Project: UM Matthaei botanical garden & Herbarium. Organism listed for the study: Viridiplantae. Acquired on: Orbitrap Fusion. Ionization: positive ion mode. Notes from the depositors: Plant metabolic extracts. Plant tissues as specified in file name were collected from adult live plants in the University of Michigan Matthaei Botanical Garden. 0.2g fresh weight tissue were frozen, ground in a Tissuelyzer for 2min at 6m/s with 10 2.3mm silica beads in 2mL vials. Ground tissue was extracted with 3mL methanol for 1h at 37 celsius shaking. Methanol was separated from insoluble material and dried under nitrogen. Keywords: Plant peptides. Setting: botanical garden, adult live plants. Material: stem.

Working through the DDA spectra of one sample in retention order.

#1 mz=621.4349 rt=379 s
71.0498 362 C4H7O+
85.0289 614 C4H5O2+
109.1016 101 C8H13+
129.0548 284 C6H9O3+
133.1013 102 C10H13+
149.1326 109 C11H17+
161.1327 102 C12H17+
163.1482 117 C12H19+
175.1482 138 C13H19+
177.1636 118 C13H21+
187.1478 100 C14H19+
189.1638 115 C14H21+
191.1790 99 C14H23+
201.1636 188 C15H21+
203.1792 357 C15H23+
205.1586 110 C14H21O+
215.1788 172 C16H23+
217.1584 126 C15H21O+
217.1949 110 C16H25+
219.1745 126 C15H23O+
231.1747 107 C16H23O+
233.1901 106 C16H25O+
383.3304 285 C27H43O+
403.3379 171
421.3462 734
439.3567 999 C30H47O2+
457.3673 409 C30H49O3+
475.3774 109 C30H51O4+
ID: Ion C36H61O8+, likely [M+H]+ of C36H60O8; structure open.

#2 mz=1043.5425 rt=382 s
83.0497 272 C5H7O+
85.0290 49 C4H5O2+
111.0443 511 C6H7O2+
129.0546 60 C6H9O3+
141.0181 156 C6H5O4+
145.0494 49 C6H9O4+
153.0545 930 C8H9O3+
171.0653 93 C8H11O4+
213.0755 59 C10H13O5+
231.0861 999 C10H15O6+
ID: Ion C52H83O21+, likely [M+H]+ of C52H82O21; structure open.

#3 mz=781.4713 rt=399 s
83.0496 170 C5H7O+
85.0289 496 C4H5O2+
95.0862 151 C7H11+
109.1015 135 C8H13+
111.0442 315 C6H7O2+
129.0547 298 C6H9O3+
141.0182 541 C6H5O4+
147.0651 93 C6H11O4+
149.1326 110 C11H17+
159.0287 193 C6H7O5+
163.1483 138 C12H19+
175.1477 118 C13H19+
177.1639 158 C13H21+
189.1639 139 C14H21+
195.1740 113 C13H23O+
203.1793 314 C15H23+
207.1741 131 C14H23O+
215.1791 135 C16H23+
217.1946 160 C16H25+
219.1740 135 C15H23O+
221.1894 179 C15H25O+
233.1899 124 C16H25O+
247.2059 155 C17H27O+
305.0854 195
383.3303 113 C27H43O+
405.3530 165 C30H45+
423.3616 999 C30H47O+
441.3724 874 C30H49O2+
ID: Ion C42H69O13+, likely [M+H]+ of C42H68O13; structure open. Likely class: Prenol lipids.

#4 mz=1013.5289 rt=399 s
71.0498 87 C4H7O+
85.0289 256 C4H5O2+
89.0239 91 C3H5O3+
95.0859 89 C7H11+
109.1014 131 C8H13+
111.0442 56 C6H7O2+
129.0546 124 C6H9O3+
141.0182 158 C6H5O4+
147.0653 77 C6H11O4+
149.1322 75 C11H17+
163.1480 61 C12H19+
177.1634 75 C13H21+
189.1638 108 C14H21+
191.1792 71 C14H23+
201.1631 86 C15H21+
203.1794 186 C15H23+
207.1748 84 C14H23O+
215.1794 67 C16H23+
217.1949 145 C16H25+
229.1953 70 C17H25+
317.2101 59 C20H29O3+
365.3210 68 C27H41+
405.3518 246 C30H45+
423.3617 999 C30H47O+
481.3662 75 C32H49O3+
493.3672 150 C33H49O3+
511.3784 106 C33H51O4+
581.3842 83 C36H53O6+
ID: The ion is C51H81O20+.
Candidates for C51H80O20 [M+H]+, with the chance of each: 0.20 CC1OC(OC2C(OC3C(OC4CCC5(C)C(CCC6(C)C5CC=C5C7CC(C)(C)CC(OC=CC(=O)O)C7(C)CCC56C)C4(C)CO)OC(C(=O)O)C(O)C3O)OC(CO)C(O)C2O)C(O)C(O)C1O; 0.80 none of these

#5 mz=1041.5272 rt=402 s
83.0497 533 C5H7O+
85.0289 53 C4H5O2+
109.1011 46 C8H13+
111.0443 999 C6H7O2+
127.0385 51 C6H7O3+
129.0548 89 C6H9O3+
141.0181 130 C6H5O4+
145.0490 49 C6H9O4+
163.0601 56 C6H11O5+
171.0652 513 C8H11O4+
231.0862 320 C10H15O6+
407.3280 53
419.3299 145 C30H43O+
437.3424 124 C30H45O2+
910.5967 44
ID: The ion is C52H81O21+.

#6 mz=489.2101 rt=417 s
62.0361 33
84.0988 35
95.0862 58 C7H11+
121.1015 46 C9H13+
155.0103 145
161.1324 44 C12H17+
173.0059 77 C4H6NaO6+
243.2111 45 C18H27+
261.2197 80 C16H30NaO+
269.1510 107 C16H22NaO2+
271.1313 47 C15H20NaO3+
287.1613 478 C16H24NaO3+
292.2451 41
329.1725 47 C18H26NaO4+
335.2570 308
339.1924 168 C20H28NaO3+
357.2039 337 C20H30NaO4+
399.2139 47 C22H32NaO5+
403.1356 87 C19H24NaO8+
419.1684 520
471.1966 296
489.2098 999 C24H34NaO9+ (precursor)
ID: Ion C24H34NaO9+, likely [M+Na]+ of C24H34O9; structure open.

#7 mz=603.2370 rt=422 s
69.0341 183 C4H5O+
95.0496 89 C6H7O+
123.0442 450 C7H7O2+
135.0441 156 C8H7O2+
147.0444 207 C9H7O2+
149.0599 75 C9H9O2+
173.0602 76 C11H9O2+
197.0963 68 C14H13O+
225.0903 67 C15H13O2+
239.1068 75 C16H15O2+
241.0858 68 C15H13O3+
249.0899 74 C17H13O2+
263.1069 258 C18H15O2+
265.1224 105 C18H17O2+
273.0909 123 C19H13O2+
275.1067 67 C19H15O2+
279.1020 223 C18H15O3+
281.1168 109 C18H17O3+
291.1013 262 C19H15O3+
293.1169 739 C19H17O3+
305.1169 107 C20H17O3+
307.1327 505 C20H19O3+
309.1119 999 C19H17O4+
317.1174 132 C21H17O3+
357.1474 68 C24H21O3+
489.1706 87 C32H25O5+
557.2324 780 C37H33O5+
585.2273 748 C38H33O6+
ID: The ion is C38H35O7+.

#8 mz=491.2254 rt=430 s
82.9226 23
173.0052 52 C4H6NaO6+
177.0885 25 C9H14NaO2+
247.1307 55 C13H20NaO3+
271.1663 62 C16H24NaO2+
271.1933 19
289.1772 215 C16H26NaO3+
331.1875 27 C18H28NaO4+
335.6865 33
341.2080 161 C20H30NaO3+
359.1757 30
359.2191 464 C20H32NaO4+
401.2299 60 C22H34NaO5+
421.1821 234 C20H30NaO8+
473.2145 134 C24H34NaO8+
491.2251 999 C24H36NaO9+ (precursor)
ID: Ion C24H36NaO9+, likely [M+Na]+ of C24H36O9; structure open.

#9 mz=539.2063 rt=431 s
107.0494 999 C7H7O+
123.0442 328 C7H7O2+
137.0230 113 C7H5O3+
191.1069 82 C12H15O2+
215.0700 772 C13H11O3+
231.0649 761 C13H11O4+
243.0648 174 C14H11O4+
253.0860 57 C16H13O3+
255.0648 207 C15H11O4+
267.0656 211 C16H11O4+
295.1318 123 C19H19O3+
323.1270 136 C20H19O4+
355.0965 80 C23H15O4+
359.0928 56 C22H15O5+
361.1068 156 C22H17O5+
371.0913 101 C23H15O5+
373.1063 345 C23H17O5+
377.1014 527 C22H17O6+
389.1006 247 C23H17O6+
416.1619 129 C26H24O5+•
417.1684 60 C26H25O5+
429.1698 150 C27H25O5+
432.1545 76
433.1642 304 C26H25O6+
445.1625 104
465.1336 228 C29H21O6+
483.1425 353 C29H23O7+
539.2064 653 C33H31O7+ (precursor)
ID: Ion C33H31O7+, likely [M+H]+ of C33H30O7; structure open.

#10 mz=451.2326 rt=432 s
81.0703 293 C6H9+
93.0704 225 C7H9+
95.0495 232 C6H7O+
95.0860 614 C7H11+
97.0652 230 C6H9O+
105.0702 177 C8H9+
107.0858 399 C8H11+
111.0808 144 C7H11O+
119.0855 300 C9H11+
121.0650 725 C8H9O+
121.1013 211 C9H13+
137.0960 252 C9H13O+
147.1166 229 C11H15+
149.1320 162 C11H17+
159.1166 200 C12H15+
161.1324 971 C12H17+
163.1478 154 C12H19+
175.1477 148 C13H19+
187.1480 195 C14H19+
189.1277 318 C13H17O+
201.1635 229 C15H21+
205.1583 167 C14H21O+
215.1431 498 C15H19O+
233.1533 509 C15H21O2+
255.2099 147 C19H27+
301.2160 262 C20H29O2+
319.2260 148 C20H31O3+
451.2316 999 C24H35O8+ (precursor)
ID: The ion is C24H35O8+. Likely class: Prenol lipids.

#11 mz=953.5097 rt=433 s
95.0857 56 C7H11+
97.0289 196 C5H5O2+
109.1016 131 C8H13+
125.0229 68 C6H5O3+
127.0394 58 C6H7O3+
141.0179 217 C6H5O4+
143.0338 195 C6H7O4+
147.1169 61 C11H15+
149.1318 66 C11H17+
157.0500 64 C7H9O4+
161.1330 77 C12H17+
163.0600 61 C6H11O5+
177.1638 102 C13H21+
189.1634 104 C14H21+
201.1642 91 C15H21+
203.1796 182 C15H23+
207.1744 60 C14H23O+
215.1792 88 C16H23+
217.1948 156 C16H25+
229.1951 105 C17H25+
257.2272 75 C19H29+
335.6627 101
335.6993 55
365.3195 80 C27H41+
405.3517 276 C30H45+
423.3622 999 C30H47O+
581.3856 72 C36H53O6+
791.5170 53
ID: The ion is C49H77O18+.

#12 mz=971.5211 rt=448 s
71.0496 81 C4H7O+
85.0288 182 C4H5O2+
95.0858 52 C7H11+
109.1014 73 C8H13+
129.0546 111 C6H9O3+
141.0182 225 C6H5O4+
147.0652 90 C6H11O4+
159.0285 98 C6H7O5+
163.0600 85 C6H11O5+
175.1480 48 C13H19+
177.1637 82 C13H21+
189.1632 71 C14H21+
201.1637 68 C15H21+
203.1794 106 C15H23+
215.1786 45 C16H23+
217.1946 106 C16H25+
219.1755 49 C15H23O+
243.2112 76 C18H27+
255.2101 41 C19H27+
365.3176 62
405.3495 252
423.3619 999 C30H47O+
451.3573 100 C31H47O2+
469.3671 129 C31H49O3+
581.3842 117 C36H53O6+
599.3888 43
747.4109 61
ID: Ion C49H79O19+, likely [M+H]+ of C49H78O19; structure open.
